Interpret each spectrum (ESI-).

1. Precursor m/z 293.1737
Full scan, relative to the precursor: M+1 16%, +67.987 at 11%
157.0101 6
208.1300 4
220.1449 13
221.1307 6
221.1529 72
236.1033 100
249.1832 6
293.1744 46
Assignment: Ion C17H25O4-, likely [M-H]- of C17H26O4; structure open. Confidence 0.98. Observed at 381 s. Collision energy 25.
Annotated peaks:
  220.1449 C14H20O2-•
  221.1529 C14H21O2- (loss of C3H4O2)
  236.1033 C13H16O4-•
  249.1832 C16H25O2- (loss of CO2)
  293.1744 C17H25O4- (precursor)
Chance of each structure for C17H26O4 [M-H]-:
  CC(C)(C)C1=CC(O)(CCC(=O)O)C=C(C(C)(C)C)C1=O, p=37%
  CCOC(=O)C1=CC(O)(C(C)(C)C)C(=O)C(C(C)(C)C)=C1, p=4%
  (3,5-ditert-butyl-4-hydroxyphenyl) 3-hydroxypropanoate, CC(C)(C)c1cc(OC(=O)CCO)cc(C(C)(C)C)c1O, p=4%
  other, p=55%

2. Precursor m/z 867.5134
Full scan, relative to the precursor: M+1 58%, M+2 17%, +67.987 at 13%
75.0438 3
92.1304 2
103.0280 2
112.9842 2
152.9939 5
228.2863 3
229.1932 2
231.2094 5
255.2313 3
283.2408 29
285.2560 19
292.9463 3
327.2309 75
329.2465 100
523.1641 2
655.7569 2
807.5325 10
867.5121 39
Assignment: PG 22:5_22:6, C50H77O10P, [M-H]-; phosphatidylglycerol (or its isomer BMP) by its class-specific fragments. Observed at 403 s. Collision energy 25.
Annotated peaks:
  152.9939 C3H6O5P-
  231.2094 C17H27-
  283.2408 C21H31-
  285.2560 C21H33-
  327.2309 C22H31O2-
  329.2465 C22H33O2-
  867.5121 C50H76O10P- (precursor)

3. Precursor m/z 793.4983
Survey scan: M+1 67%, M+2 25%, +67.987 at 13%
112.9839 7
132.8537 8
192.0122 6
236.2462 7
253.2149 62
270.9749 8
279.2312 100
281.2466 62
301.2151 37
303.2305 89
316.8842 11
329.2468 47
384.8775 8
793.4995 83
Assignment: Ion C44H74O10P-, likely [M-H]- of C44H75O10P; structure open. Class: Glycerophospholipids. Confidence 0.93. Observed at 409 s. Collision energy 25.
Annotated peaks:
  253.2149 C16H29O2-
  279.2312 C18H31O2-
  281.2466 C18H33O2-
  301.2151 C20H29O2-
  303.2305 C20H31O2-
  329.2468 C22H33O2-
  793.4995 C44H74O10P- (precursor)

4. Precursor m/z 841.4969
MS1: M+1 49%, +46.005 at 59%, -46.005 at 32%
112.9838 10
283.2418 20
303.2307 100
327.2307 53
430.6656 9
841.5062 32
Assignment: Ion formula C48H74O10P-; adduct and structure open. Class: Glycerophospholipids. Confidence 1.00. Observed at 382 s. Collision energy 25.
Annotated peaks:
  283.2418 C21H31-
  303.2307 C20H31O2-
  327.2307 C22H31O2-

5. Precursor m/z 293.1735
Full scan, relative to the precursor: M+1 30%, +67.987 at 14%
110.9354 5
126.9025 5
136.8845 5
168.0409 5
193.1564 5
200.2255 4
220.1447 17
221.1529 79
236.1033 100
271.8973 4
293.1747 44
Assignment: Ion C17H25O4-, likely [M-H]- of C17H26O4; structure open. Confidence 0.97. Observed at 432 s. Collision energy 25.
Annotated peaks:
  220.1447 C14H20O2-•
  221.1529 C14H21O2- (loss of C3H4O2)
  236.1033 C13H16O4-•
  293.1747 C17H25O4- (precursor)
Chance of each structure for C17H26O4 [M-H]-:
  CC(C)(C)C1=CC(O)(CCC(=O)O)C=C(C(C)(C)C)C1=O, p=36%
  CCOC(=O)C1=CC(O)(C(C)(C)C)C(=O)C(C(C)(C)C)=C1, p=4%
  (3,5-ditert-butyl-4-hydroxyphenyl) 3-hydroxypropanoate, CC(C)(C)c1cc(OC(=O)CCO)cc(C(C)(C)C)c1O, p=4%
  other, p=56%

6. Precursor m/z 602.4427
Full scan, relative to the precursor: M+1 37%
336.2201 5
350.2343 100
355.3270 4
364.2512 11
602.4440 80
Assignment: Ion C33H64NO6S-, likely [M-H]- of C33H65NO6S; structure open. Class: Fatty Acyls. Confidence 0.93. Observed at 391 s. Collision energy 25.
Annotated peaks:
  350.2343 C17H36NO4S-
  602.4440 C33H64NO6S- (precursor)

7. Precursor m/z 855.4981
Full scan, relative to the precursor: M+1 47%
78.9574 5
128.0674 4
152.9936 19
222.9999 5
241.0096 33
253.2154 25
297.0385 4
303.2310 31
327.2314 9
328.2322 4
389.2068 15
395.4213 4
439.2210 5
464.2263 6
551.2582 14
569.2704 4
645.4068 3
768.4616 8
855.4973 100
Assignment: [M-H]- of PI 16:1_20:4, C45H77O13P (rule-based lipid annotation). Double-bond positions are not determined. Observed at 407 s. Collision energy 25.
Annotated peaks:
  222.9999 C6H8O7P-
  241.0096 C6H10O8P-
  253.2154 C16H29O2-
  297.0385 C16H9O6-
  303.2310 C20H31O2-
  327.2314 C22H31O2-
  389.2068 C19H34O6P-
  439.2210 C23H36O6P-
  551.2582 C25H44O11P-
  569.2704 C25H46O12P-
  645.4068 C34H62O9P-
  855.4973 C45H76O13P- (precursor)

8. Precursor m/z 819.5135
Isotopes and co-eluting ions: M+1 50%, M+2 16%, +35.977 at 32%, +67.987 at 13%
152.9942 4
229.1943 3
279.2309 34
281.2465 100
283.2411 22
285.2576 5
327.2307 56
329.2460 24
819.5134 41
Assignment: Lipid: PG 40:7 (C46H77O10P, [M-H]-). Observed at 429 s. Collision energy 25.
Annotated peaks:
  152.9942 C3H6O5P-
  279.2309 C18H31O2-
  281.2465 C18H33O2-
  283.2411 C21H31-
  285.2576 C21H33-
  327.2307 C22H31O2-
  329.2460 C22H33O2-
  819.5134 C46H76O10P- (precursor)

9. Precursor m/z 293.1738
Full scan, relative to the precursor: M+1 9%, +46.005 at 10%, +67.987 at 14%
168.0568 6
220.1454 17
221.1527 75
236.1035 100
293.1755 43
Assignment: Ion C17H25O4-, likely [M-H]- of C17H26O4; structure open. Confidence 0.99. Observed at 399 s. Collision energy 25.
Annotated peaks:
  220.1454 C14H20O2-•
  221.1527 C14H21O2- (loss of C3H4O2)
  236.1035 C13H16O4-•
  293.1755 C17H25O4- (precursor)
Chance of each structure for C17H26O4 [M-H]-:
  CC(C)(C)C1=CC(O)(CCC(=O)O)C=C(C(C)(C)C)C1=O, p=37%
  CCOC(=O)C1=CC(O)(C(C)(C)C)C(=O)C(C(C)(C)C)=C1, p=4%
  (3,5-ditert-butyl-4-hydroxyphenyl) 3-hydroxypropanoate, CC(C)(C)c1cc(OC(=O)CCO)cc(C(C)(C)C)c1O, p=4%
  other, p=55%

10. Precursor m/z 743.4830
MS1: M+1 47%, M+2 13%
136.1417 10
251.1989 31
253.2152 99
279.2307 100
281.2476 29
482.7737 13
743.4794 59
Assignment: Ion C40H72O10P-, likely [M-H]- of C40H73O10P; structure open. Class: Glycerophospholipids. Confidence 1.00. Observed at 401 s. Collision energy 25.
Annotated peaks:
  251.1989 C16H27O2-
  253.2152 C16H29O2-
  279.2307 C18H31O2-
  743.4794 C40H72O10P- (precursor)

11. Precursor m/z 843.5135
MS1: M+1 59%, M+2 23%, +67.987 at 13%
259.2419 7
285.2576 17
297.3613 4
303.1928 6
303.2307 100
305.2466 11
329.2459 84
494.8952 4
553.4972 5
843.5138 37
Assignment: Ion formula C48H76O10P-; adduct and structure open. Class: Glycerophospholipids. Confidence 1.00. Observed at 414 s. Collision energy 25.
Annotated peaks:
  259.2419 C19H31-
  303.2307 C20H31O2-
  305.2466 C20H33O2-
  329.2459 C22H33O2-
  843.5138 C48H76O10P- (precursor)

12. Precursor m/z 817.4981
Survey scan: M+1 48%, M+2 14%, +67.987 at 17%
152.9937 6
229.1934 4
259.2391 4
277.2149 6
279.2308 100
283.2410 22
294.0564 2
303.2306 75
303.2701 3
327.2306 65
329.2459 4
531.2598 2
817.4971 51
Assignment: Level 3: PG 40:8 | C46H75O10P | [M-H]-. Sum composition; the individual chains are not resolved. Observed at 391 s. Collision energy 25.
Annotated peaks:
  152.9937 C3H6O5P-
  277.2149 C18H29O2-
  279.2308 C18H31O2-
  283.2410 C21H31-
  303.2306 C20H31O2-
  327.2306 C22H31O2-
  329.2459 C22H33O2-
  817.4971 C46H74O10P- (precursor)

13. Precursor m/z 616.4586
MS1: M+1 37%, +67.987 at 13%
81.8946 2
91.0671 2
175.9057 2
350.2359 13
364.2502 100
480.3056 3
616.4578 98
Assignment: Ion formula C34H66NO6S-; adduct and structure open. Class: Fatty Acyls. Confidence 0.91. Observed at 425 s. Collision energy 25.
Annotated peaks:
  364.2502 C18H38NO4S-
  616.4578 C34H66NO6S- (precursor)
Chance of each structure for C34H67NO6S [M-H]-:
  CCCCCCCCCCCCCC=CC(O)C(CS(=O)(=O)O)NC(=O)C(O)CCCCCCCCCCCCCC, p=9%
  CCCCCCCCC=CCCCCC(O)C(=O)NC(CS(=O)(=O)O)C(O)CCCCCCCCCCCCCCC, p=7%
  Flavocristamide A, CC(C)CCCCCCCCCC=CC(O)C(CS(=O)(=O)O)NC(=O)CC(O)CCCCCCCCCCCC(C)C, p=3%
  other, p=81%

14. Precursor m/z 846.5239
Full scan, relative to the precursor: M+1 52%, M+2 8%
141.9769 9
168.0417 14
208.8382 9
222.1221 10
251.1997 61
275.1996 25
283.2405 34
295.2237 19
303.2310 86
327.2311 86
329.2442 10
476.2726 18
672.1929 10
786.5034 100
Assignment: PC 38:8, C46H76NO8P, [M+HCOO]-; phosphatidylcholine by its class-specific fragments. Only the total of carbons and double bonds is known. Observed at 427 s. Collision energy 25.
Annotated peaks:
  141.9769 C4NO5-
  168.0417 C4H11NO4P-
  251.1997 C16H27O2-
  275.1996 C18H27O2-
  283.2405 C21H31-
  303.2310 C20H31O2-
  327.2311 C22H31O2-
  786.5034 C45H73NO8P- (loss of C2H4O2)

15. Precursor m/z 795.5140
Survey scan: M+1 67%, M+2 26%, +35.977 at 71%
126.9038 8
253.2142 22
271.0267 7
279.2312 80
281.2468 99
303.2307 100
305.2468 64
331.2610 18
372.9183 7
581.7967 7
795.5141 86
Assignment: Best ion formula, uncertain: C44H76O10P-. Observed at 433 s. Collision energy 25.
Annotated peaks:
  279.2312 C18H31O2-
  281.2468 C18H33O2-
  303.2307 C20H31O2-
  305.2468 C20H33O2-
  331.2610 C22H35O2-
  795.5141 C44H76O10P- (precursor)

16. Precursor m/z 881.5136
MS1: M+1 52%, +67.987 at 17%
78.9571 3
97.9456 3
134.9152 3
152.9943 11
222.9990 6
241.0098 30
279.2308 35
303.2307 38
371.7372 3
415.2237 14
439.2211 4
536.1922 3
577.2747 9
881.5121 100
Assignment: Head-group and chain ions give phosphatidylinositol: PI 18:2_20:4, C47H79O13P, [M-H]-. Double-bond positions are not determined. Observed at 422 s. Collision energy 25.
Annotated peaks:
  152.9943 C3H6O5P-
  222.9990 C6H8O7P-
  241.0098 C6H10O8P-
  279.2308 C18H31O2-
  303.2307 C20H31O2-
  415.2237 C28H31O3-
  439.2211 C23H36O6P-
  577.2747 C27H46O11P-
  881.5121 C47H78O13P- (precursor)

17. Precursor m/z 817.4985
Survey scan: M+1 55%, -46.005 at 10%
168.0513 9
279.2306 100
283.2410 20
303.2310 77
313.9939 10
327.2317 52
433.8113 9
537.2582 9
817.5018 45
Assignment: Ion formula C46H74O10P-; adduct and structure open. Class: Glycerophospholipids. Confidence 1.00. Observed at 399 s. Collision energy 25.
Annotated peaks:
  279.2306 C18H31O2-
  283.2410 C21H31-
  303.2310 C20H31O2-
  537.2582 C28H42O8P-
  817.5018 C46H74O10P- (precursor)

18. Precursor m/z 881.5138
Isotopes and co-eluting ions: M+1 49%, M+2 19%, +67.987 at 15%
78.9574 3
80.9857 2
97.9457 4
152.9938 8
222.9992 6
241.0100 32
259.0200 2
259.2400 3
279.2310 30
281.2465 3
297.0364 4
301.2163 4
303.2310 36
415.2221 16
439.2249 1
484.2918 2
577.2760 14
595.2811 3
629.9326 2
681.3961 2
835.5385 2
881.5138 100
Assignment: [M-H]- of PI 18:2_20:4, C47H79O13P (rule-based lipid annotation). Double-bond positions are not determined. Observed at 428 s. Collision energy 25.
Annotated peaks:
  152.9938 C3H6O5P-
  222.9992 C6H8O7P-
  241.0100 C6H10O8P-
  259.0200 C6H12O9P-
  279.2310 C18H31O2-
  281.2465 C18H33O2-
  297.0364 C9H14O9P-
  303.2310 C20H31O2-
  415.2221 C21H36O6P-
  439.2249 C30H31O3-
  881.5138 C47H78O13P- (precursor)

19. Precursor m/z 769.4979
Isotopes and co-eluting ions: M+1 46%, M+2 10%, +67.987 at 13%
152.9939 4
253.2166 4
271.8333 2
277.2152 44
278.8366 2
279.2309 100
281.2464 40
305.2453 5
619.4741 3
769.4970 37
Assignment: phosphatidylglycerol (or its isomer BMP); PG 36:4; C42H75O10P; [M-H]-. Observed at 416 s. Collision energy 25.
Annotated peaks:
  277.2152 C18H29O2-
  279.2309 C18H31O2-
  281.2464 C18H33O2-
  305.2453 C20H33O2-
  769.4970 C42H74O10P- (precursor)

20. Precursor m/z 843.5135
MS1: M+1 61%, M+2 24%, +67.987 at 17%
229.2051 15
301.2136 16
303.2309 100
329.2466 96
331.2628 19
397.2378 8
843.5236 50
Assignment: Ion C48H76O10P-, likely [M-H]- of C48H77O10P; structure open. Class: Glycerophospholipids. Confidence 0.97. Observed at 393 s. Collision energy 25.
Annotated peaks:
  303.2309 C20H31O2-
  329.2466 C22H33O2-
  331.2628 C22H35O2-

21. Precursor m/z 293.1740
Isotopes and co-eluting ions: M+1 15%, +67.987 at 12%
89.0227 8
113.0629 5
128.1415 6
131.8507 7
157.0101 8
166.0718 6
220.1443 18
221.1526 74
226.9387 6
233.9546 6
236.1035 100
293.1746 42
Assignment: Ion C17H25O4-, likely [M-H]- of C17H26O4; structure open. Confidence 0.96. Observed at 389 s. Collision energy 25.
Annotated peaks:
  220.1443 C14H20O2-•
  221.1526 C14H21O2- (loss of C3H4O2)
  236.1035 C13H16O4-•
  293.1746 C17H25O4- (precursor)
Chance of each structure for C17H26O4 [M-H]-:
  CC(C)(C)C1=CC(O)(CCC(=O)O)C=C(C(C)(C)C)C1=O, p=36%
  CCOC(=O)C1=CC(O)(C(C)(C)C)C(=O)C(C(C)(C)C)=C1, p=4%
  (3,5-ditert-butyl-4-hydroxyphenyl) 3-hydroxypropanoate, CC(C)(C)c1cc(OC(=O)CCO)cc(C(C)(C)C)c1O, p=4%
  other, p=56%

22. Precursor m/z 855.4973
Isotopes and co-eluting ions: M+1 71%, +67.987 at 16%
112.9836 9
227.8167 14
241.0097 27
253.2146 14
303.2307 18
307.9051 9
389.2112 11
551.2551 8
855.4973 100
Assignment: Lipid: PI 16:1_20:4 (C45H77O13P, [M-H]-). Chain lengths come from the fragments; sn-positions and double-bond positions are open. Observed at 421 s. Collision energy 25.
Annotated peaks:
  241.0097 C6H10O8P-
  253.2146 C16H29O2-
  303.2307 C20H31O2-
  855.4973 C45H76O13P- (precursor)

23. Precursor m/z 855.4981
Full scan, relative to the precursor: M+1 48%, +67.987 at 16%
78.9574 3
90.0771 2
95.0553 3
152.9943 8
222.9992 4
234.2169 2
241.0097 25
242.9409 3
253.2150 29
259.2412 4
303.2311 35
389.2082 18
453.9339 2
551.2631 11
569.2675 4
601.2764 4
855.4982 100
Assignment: phosphatidylinositol; PI 16:1_20:4; C45H77O13P; [M-H]-. Observed at 413 s. Collision energy 25.
Annotated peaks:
  152.9943 C3H6O5P-
  222.9992 C6H8O7P-
  241.0097 C6H10O8P-
  253.2150 C16H29O2-
  259.2412 C19H31-
  303.2311 C20H31O2-
  389.2082 C26H29O3-
  569.2675 C25H46O12P-
  855.4982 C45H76O13P- (precursor)

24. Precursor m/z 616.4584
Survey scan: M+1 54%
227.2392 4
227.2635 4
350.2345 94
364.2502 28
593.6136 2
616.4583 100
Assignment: Ion formula C34H66NO6S-; adduct and structure open. Class: Fatty Acyls. Confidence 0.92. Observed at 416 s. Collision energy 25.
Annotated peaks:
  350.2345 C17H36NO4S-
  364.2502 C18H38NO4S-
  616.4583 C34H66NO6S- (precursor)
Chance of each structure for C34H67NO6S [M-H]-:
  CCCCCCCCCCCCCC=CC(O)C(CS(=O)(=O)O)NC(=O)C(O)CCCCCCCCCCCCCC, p=11%
  CCCCCCCCC=CCCCCC(O)C(=O)NC(CS(=O)(=O)O)C(O)CCCCCCCCCCCCCCC, p=9%
  Flavocristamide A, CC(C)CCCCCCCCCC=CC(O)C(CS(=O)(=O)O)NC(=O)CC(O)CCCCCCCCCCCC(C)C, p=5%
  CC(C)CCCCCCCC=CCCC(O)CC(=O)NC(CS(=O)(=O)O)C(O)CCCCCCCCCCCC(C)C, p=5%
  other, p=70%

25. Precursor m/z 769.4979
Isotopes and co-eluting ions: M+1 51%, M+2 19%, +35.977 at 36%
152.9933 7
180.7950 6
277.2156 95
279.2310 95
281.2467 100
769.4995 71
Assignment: PG 36:4, C42H75O10P, [M-H]-; phosphatidylglycerol (or its isomer BMP) by its class-specific fragments. Observed at 423 s. Collision energy 25.
Annotated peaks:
  277.2156 C18H29O2-
  279.2310 C18H31O2-
  281.2467 C18H33O2-
  769.4995 C42H74O10P- (precursor)

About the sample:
Acquired on: Thermo Q Exactive Plus Orbitrap
Preparation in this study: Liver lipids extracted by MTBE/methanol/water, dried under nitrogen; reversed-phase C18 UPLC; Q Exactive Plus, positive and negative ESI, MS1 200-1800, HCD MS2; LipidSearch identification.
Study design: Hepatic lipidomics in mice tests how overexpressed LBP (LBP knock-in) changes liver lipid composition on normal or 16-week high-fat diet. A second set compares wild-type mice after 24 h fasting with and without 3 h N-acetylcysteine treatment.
Run type: pooled QC
Method: negative mode, reversed phase C18
Run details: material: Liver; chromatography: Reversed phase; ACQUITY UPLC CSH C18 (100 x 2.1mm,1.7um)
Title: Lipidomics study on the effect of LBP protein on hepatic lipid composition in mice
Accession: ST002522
